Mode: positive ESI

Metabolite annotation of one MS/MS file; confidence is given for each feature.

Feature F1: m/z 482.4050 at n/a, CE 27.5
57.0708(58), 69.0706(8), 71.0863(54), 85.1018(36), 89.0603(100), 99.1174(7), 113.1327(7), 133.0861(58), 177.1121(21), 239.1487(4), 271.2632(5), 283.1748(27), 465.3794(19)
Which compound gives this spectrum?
Likely formula C25H52O7 ([M+NH4]+, ion C25H56NO7+). Likely class: Organooxygen compounds. Confidence 0.92.
Assigned peaks: 465.3794 C25H53O7+ | 283.1748 C12H27O7+ | 239.1487 C10H23O6+ | 113.1327 C8H17+ | 99.1174 C7H15+ | 85.1018 C6H13+ | 71.0863 C5H11+ | 69.0706 C5H9+ | 57.0708 C4H9+
Chance of each structure for C25H52O7 [M+NH4]+: CCCCCCCCCCCCCOCCOCCOCCOCCOCCOCCO: 30% | CC(C)CCCCCCCCCCOCCOCCOCCOCCOCCOCCO: 10% | other: 60%

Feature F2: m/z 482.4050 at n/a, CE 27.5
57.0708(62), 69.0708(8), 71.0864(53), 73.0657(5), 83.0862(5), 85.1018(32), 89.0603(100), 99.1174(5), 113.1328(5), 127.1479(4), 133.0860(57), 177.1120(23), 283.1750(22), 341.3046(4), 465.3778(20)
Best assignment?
Likely formula C25H52O7 ([M+NH4]+, ion C25H56NO7+). Likely class: Organooxygen compounds. Confidence 0.92.
Assigned peaks: 283.1750 C12H27O7+ | 127.1479 C9H19+ | 113.1328 C8H17+ | 99.1174 C7H15+ | 85.1018 C6H13+ | 83.0862 C6H11+ | 73.0657 C4H9O+ | 71.0864 C5H11+ | 69.0708 C5H9+ | 57.0708 C4H9+
Chance of each structure for C25H52O7 [M+NH4]+: CCCCCCCCCCCCCOCCOCCOCCOCCOCCOCCO: 30% | CC(C)CCCCCCCCCCOCCOCCOCCOCCOCCOCCO: 10% | other: 60%

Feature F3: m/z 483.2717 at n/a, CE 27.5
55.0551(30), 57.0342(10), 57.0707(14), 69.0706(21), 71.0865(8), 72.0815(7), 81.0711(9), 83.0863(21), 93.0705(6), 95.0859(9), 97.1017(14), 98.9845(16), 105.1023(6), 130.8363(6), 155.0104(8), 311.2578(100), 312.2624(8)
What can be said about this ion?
Likely formula C22H43O9P ([M+H]+, ion C22H44O9P+). Likely class: Glycerophospholipids. Confidence 0.96.
Assigned peaks: 311.2578 C19H35O3+ | 155.0104 C3H8O5P+ | 98.9845 H4O4P+ | 97.1017 C7H13+ | 95.0859 C7H11+ | 93.0705 C7H9+ | 83.0863 C6H11+ | 71.0865 C5H11+ | 69.0706 C5H9+ | 57.0707 C4H9+ | 57.0342 C3H5O+ | 55.0551 C4H7+

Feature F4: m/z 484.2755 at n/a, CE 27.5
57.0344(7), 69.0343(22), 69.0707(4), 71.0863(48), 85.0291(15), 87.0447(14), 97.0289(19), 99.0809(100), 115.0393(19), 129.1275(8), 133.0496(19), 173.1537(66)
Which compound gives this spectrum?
Likely formula C21H38O11 ([M+NH4]+, ion C21H42NO11+). Likely class: Fatty Acyls. Confidence 0.97.
Assigned peaks: 173.1537 C10H21O2+ | 133.0496 C5H9O4+ | 129.1275 C8H17O+ | 115.0393 C5H7O3+ | 99.0809 C6H11O+ | 97.0289 C5H5O2+ | 87.0447 C4H7O2+ | 85.0291 C4H5O2+ | 71.0863 C5H11+ | 69.0707 C5H9+ | 69.0343 C4H5O+ | 57.0344 C3H5O+

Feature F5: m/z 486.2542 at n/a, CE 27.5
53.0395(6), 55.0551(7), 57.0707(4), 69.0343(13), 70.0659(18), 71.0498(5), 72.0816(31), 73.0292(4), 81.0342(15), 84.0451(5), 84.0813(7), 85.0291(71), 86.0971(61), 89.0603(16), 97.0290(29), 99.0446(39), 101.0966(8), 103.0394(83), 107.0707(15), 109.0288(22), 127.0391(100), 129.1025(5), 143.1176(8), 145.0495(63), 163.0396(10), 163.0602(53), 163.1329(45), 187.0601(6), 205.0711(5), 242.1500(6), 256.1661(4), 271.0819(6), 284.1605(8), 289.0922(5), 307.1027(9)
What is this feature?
The ion is C20H40NO12+. Likely class: Saccharolipids. Confidence 1.00.
Assigned peaks: 205.0711 C8H13O6+ | 187.0601 C8H11O5+ | 163.1329 C8H19O3+ | 163.0602 C6H11O5+ | 163.0396 C9H7O3+ | 145.0495 C6H9O4+ | 127.0391 C6H7O3+ | 109.0288 C6H5O2+ | 107.0707 C4H11O3+ | 103.0394 C4H7O3+ | 101.0966 C6H13O+ | 99.0446 C5H7O2+ | 97.0290 C5H5O2+ | 89.0603 C4H9O2+ | 85.0291 C4H5O2+ | 81.0342 C5H5O+ | 73.0292 C3H5O2+ | 71.0498 C4H7O+ | 69.0343 C4H5O+ | 57.0707 C4H9+ | 55.0551 C4H7+ | 53.0395 C4H5+

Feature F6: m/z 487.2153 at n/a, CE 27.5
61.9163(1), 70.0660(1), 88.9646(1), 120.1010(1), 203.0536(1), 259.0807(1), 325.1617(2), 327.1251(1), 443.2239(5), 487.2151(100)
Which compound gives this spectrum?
No annotation.

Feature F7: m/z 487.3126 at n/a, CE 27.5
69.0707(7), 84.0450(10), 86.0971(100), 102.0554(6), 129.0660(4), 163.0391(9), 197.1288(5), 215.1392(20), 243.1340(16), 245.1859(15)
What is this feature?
The ion is C23H43N4O7+. Confidence 1.00.
Assigned peaks: 245.1859 C12H25N2O3+ | 243.1340 C11H19N2O4+ | 215.1392 C10H19N2O3+ | 197.1288 C10H17N2O2+ | 163.0391 C9H7O3+ | 129.0660 C5H9N2O2+ | 102.0554 C4H8NO2+ | 86.0971 C5H12N+ | 84.0450 C4H6NO+ | 69.0707 C5H9+

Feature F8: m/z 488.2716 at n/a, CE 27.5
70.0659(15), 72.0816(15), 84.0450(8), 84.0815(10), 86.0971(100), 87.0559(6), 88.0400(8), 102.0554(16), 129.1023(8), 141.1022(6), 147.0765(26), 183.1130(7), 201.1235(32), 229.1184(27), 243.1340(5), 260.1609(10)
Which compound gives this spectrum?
Likely formula C21H37N5O8 ([M+H]+, ion C21H38N5O8+). Confidence 0.91.
Assigned peaks: 260.1609 C11H22N3O4+ | 243.1340 C11H19N2O4+ | 229.1184 C10H17N2O4+ | 201.1235 C9H17N2O3+ | 183.1130 C9H15N2O2+ | 147.0765 C5H11N2O3+ | 141.1022 C7H13N2O+ | 129.1023 C6H13N2O+ | 102.0554 C4H8NO2+ | 88.0400 C3H6NO2+ | 87.0559 C3H7N2O+ | 86.0971 C5H12N+ | 84.0815 C5H10N+ | 84.0450 C4H6NO+ | 72.0816 C4H10N+ | 70.0659 C4H8N+

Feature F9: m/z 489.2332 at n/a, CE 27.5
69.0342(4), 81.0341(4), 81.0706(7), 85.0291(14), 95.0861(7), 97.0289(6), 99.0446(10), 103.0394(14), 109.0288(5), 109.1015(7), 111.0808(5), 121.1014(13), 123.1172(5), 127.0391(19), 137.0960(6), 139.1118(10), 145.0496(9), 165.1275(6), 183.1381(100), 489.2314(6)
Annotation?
Tentative composition C23H37O11+. Confidence 0.81.
Assigned peaks: 489.2314 C23H37O11+ (precursor) | 183.1381 C11H19O2+ | 165.1275 C11H17O+ | 145.0496 C6H9O4+ | 139.1118 C9H15O+ | 137.0960 C9H13O+ | 127.0391 C6H7O3+ | 123.1172 C9H15+ | 121.1014 C9H13+ | 111.0808 C7H11O+ | 109.1015 C8H13+ | 109.0288 C6H5O2+ | 103.0394 C4H7O3+ | 99.0446 C5H7O2+ | 97.0289 C5H5O2+ | 95.0861 C7H11+ | 85.0291 C4H5O2+ | 81.0706 C6H9+ | 81.0341 C5H5O+ | 69.0342 C4H5O+

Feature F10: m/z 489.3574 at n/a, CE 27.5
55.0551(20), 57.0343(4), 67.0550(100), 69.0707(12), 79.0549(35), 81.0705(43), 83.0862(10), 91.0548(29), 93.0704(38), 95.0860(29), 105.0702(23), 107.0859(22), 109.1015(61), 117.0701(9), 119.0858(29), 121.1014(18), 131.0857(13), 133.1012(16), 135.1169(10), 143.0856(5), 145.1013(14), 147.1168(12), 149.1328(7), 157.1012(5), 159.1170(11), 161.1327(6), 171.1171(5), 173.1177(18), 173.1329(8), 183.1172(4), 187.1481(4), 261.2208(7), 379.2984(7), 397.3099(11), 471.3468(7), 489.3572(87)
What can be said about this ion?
The ion is C30H49O5+. Confidence 1.00.
Assigned peaks: 489.3572 C30H49O5+ (precursor) | 471.3468 C30H47O4+ | 397.3099 C27H41O2+ | 187.1481 C14H19+ | 183.1172 C14H15+ | 173.1329 C13H17+ | 173.1177 C9H17O3+ | 171.1171 C13H15+ | 161.1327 C12H17+ | 159.1170 C12H15+ | 157.1012 C12H13+ | 149.1328 C11H17+ | 147.1168 C11H15+ | 145.1013 C11H13+ | 143.0856 C11H11+ | 135.1169 C10H15+ | 133.1012 C10H13+ | 131.0857 C10H11+ | 121.1014 C9H13+ | 119.0858 C9H11+ | 117.0701 C9H9+ | 109.1015 C8H13+ | 107.0859 C8H11+ | 105.0702 C8H9+ | 95.0860 C7H11+ | 93.0704 C7H9+ | 91.0548 C7H7+ | 83.0862 C6H11+ | 81.0705 C6H9+ | 79.0549 C6H7+ | 69.0707 C5H9+ | 67.0550 C5H7+ | 57.0343 C3H5O+ | 55.0551 C4H7+

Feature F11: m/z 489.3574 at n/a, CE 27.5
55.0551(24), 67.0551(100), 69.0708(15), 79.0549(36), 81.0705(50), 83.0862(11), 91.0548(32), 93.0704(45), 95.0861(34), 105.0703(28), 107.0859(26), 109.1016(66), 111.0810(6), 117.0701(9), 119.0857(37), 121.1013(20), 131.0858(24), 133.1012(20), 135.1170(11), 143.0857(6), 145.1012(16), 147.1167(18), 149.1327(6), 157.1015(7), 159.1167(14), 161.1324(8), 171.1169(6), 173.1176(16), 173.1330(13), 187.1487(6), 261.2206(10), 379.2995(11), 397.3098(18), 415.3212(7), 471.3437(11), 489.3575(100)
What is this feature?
The ion is C30H49O5+. Confidence 1.00.
Assigned peaks: 489.3575 C30H49O5+ (precursor) | 415.3212 C27H43O3+ | 397.3098 C27H41O2+ | 379.2995 C27H39O+ | 187.1487 C14H19+ | 173.1330 C13H17+ | 173.1176 C9H17O3+ | 171.1169 C13H15+ | 161.1324 C12H17+ | 159.1167 C12H15+ | 157.1015 C12H13+ | 149.1327 C11H17+ | 147.1167 C11H15+ | 145.1012 C11H13+ | 143.0857 C11H11+ | 135.1170 C10H15+ | 133.1012 C10H13+ | 131.0858 C10H11+ | 121.1013 C9H13+ | 119.0857 C9H11+ | 117.0701 C9H9+ | 111.0810 C7H11O+ | 109.1016 C8H13+ | 107.0859 C8H11+ | 105.0703 C8H9+ | 95.0861 C7H11+ | 93.0704 C7H9+ | 91.0548 C7H7+ | 83.0862 C6H11+ | 81.0705 C6H9+ | 79.0549 C6H7+ | 69.0708 C5H9+ | 67.0551 C5H7+ | 55.0551 C4H7+

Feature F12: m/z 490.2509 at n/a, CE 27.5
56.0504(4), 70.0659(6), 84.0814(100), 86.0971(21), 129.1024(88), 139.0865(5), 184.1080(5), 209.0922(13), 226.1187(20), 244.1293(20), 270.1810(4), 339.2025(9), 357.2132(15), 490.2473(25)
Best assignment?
Likely formula C20H35N5O9 ([M+H]+, ion C20H36N5O9+). Likely class: Polypeptides. Confidence 0.99.
Assigned peaks: 490.2473 C20H36N5O9+ (precursor) | 270.1810 C13H24N3O3+ | 244.1293 C10H18N3O4+ | 226.1187 C10H16N3O3+ | 209.0922 C10H13N2O3+ | 184.1080 C8H14N3O2+ | 139.0865 C7H11N2O+ | 129.1024 C6H13N2O+ | 86.0971 C5H12N+ | 84.0814 C5H10N+ | 70.0659 C4H8N+ | 56.0504 C3H6N+
Chance of each structure for C20H35N5O9 [M+H]+: CCC(C)C(NC(=O)C(CCCCN)NC(=O)C(N)CC(=O)O)C(=O)NC(CC(=O)O)C(=O)O (in silico): 11% | CC(C)CC(NC(=O)C(CCCCN)NC(=O)C(N)CC(=O)O)C(=O)NC(CC(=O)O)C(=O)O (in silico): 7% | other: 82%
